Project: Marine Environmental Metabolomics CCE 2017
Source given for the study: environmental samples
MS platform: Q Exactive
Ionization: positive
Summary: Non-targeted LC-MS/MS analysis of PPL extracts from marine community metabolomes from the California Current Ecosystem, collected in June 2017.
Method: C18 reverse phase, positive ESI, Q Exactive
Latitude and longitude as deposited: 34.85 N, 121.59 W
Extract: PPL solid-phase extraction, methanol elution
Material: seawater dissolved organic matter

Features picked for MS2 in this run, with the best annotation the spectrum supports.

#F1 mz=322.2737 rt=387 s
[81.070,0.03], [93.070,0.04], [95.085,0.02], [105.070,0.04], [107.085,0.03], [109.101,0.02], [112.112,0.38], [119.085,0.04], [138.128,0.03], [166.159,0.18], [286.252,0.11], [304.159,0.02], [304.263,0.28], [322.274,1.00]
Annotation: The ion is C20H36NO2+.
Candidates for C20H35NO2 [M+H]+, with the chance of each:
0.18 CCC(O)C(C)=CCC(C)C=C1CN2CCCCC2C(C)(O)C1
0.82 other
Peak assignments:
81.070: C6H9+
93.070: C7H9+
95.085: C7H11+
105.070: C8H9+
107.085: C8H11+
109.101: C8H13+
112.112: C7H14N+
119.085: C9H11+
138.128: C9H16N+ (loss of C11H20O2)
166.159: C11H20N+ (loss of C9H16O2)
286.252: C20H32N+ (loss of 2 H2O)
304.263: C20H34NO+ (loss of H2O)
322.274: C20H36NO2+ precursor

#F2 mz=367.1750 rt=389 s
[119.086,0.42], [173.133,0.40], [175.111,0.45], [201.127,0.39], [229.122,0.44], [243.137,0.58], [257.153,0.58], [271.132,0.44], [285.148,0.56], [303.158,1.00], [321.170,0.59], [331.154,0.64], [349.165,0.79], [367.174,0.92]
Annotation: Likely formula C19H26O7 ([M+H]+, ion C19H27O7+).
Peak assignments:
119.086: C9H11+
173.133: C13H17+ (loss of C6H10O7)
175.111: C12H15O+ (loss of C7H12O6)
201.127: C14H17O+ (loss of C5H10O6)
229.122: C15H17O2+ (loss of C4H10O5)
243.137: C16H19O2+ (loss of C3H8O5)
257.153: C17H21O2+ (loss of C2H6O5)
271.132: C17H19O3+ (loss of C2H8O4)
285.148: C18H21O3+ (loss of CH6O4)
303.158: C18H23O4+ (loss of CH2O2 + H2O)
321.170: C18H25O5+ (loss of CH2O2)
331.154: C19H23O5+ (loss of 2 H2O)
349.165: C19H25O6+ (loss of H2O)
367.174: C19H27O7+ precursor

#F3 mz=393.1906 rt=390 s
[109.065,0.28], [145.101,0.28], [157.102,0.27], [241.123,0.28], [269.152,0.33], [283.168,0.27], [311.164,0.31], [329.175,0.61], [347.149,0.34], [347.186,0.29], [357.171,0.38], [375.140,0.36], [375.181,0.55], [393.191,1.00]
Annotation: Likely formula C21H28O7 ([M+H]+, ion C21H29O7+).
Peak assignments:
109.065: C7H9O+
157.102: C12H13+
241.123: C16H17O2+ (loss of C5H12O5)
283.168: C19H23O2+ (loss of C2H6O5)
311.164: C20H23O3+ (loss of CH6O4)
329.175: C20H25O4+ (loss of CH2O2 + H2O)
347.149: C19H23O6+ (loss of C2H6O)
347.186: C20H27O5+ (loss of CH2O2)
357.171: C21H25O5+ (loss of 2 H2O)
375.181: C21H27O6+ (loss of H2O)
393.191: C21H29O7+ precursor

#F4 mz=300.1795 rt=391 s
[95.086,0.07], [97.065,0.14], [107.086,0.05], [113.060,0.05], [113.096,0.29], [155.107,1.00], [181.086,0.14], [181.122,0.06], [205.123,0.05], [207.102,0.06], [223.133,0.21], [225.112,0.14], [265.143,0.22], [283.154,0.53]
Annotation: Likely formula C15H22O5 ([M+NH4]+, ion C15H26NO5+).
Peak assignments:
95.086: C7H11+
97.065: C6H9O+
107.086: C8H11+ (loss of C7H15NO5)
113.060: C6H9O2+ (loss of C9H17NO3)
113.096: C7H13O+ (loss of C8H13NO4)
155.107: C9H15O2+ (loss of C6H11NO3)
181.086: C10H13O3+ (loss of C5H13NO2)
181.122: C11H17O2+ (loss of C4H9NO3)
205.123: C13H17O2+ (loss of C2H9NO3)
207.102: C12H15O3+ (loss of C3H11NO2)
223.133: C13H19O3+ (loss of C2H7NO2)
225.112: C12H17O4+ (loss of C3H9NO)
265.143: C15H21O4+ (loss of H2O + NH3)
283.154: C15H23O5+ (loss of NH3)

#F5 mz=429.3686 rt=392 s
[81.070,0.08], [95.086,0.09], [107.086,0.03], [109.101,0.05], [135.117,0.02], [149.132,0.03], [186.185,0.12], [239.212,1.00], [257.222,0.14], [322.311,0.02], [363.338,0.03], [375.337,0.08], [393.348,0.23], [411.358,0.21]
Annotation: The ion is C24H49N2O4+.
Peak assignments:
81.070: C6H9+
95.086: C7H11+
109.101: C8H13+
186.185: C11H24NO+
239.212: C14H27N2O+ (loss of C10H22O3)
257.222: C14H29N2O2+ (loss of C10H20O2)
375.337: C24H43N2O+ (loss of 3 H2O)
393.348: C24H45N2O2+ (loss of 2 H2O)
411.358: C24H47N2O3+ (loss of H2O)
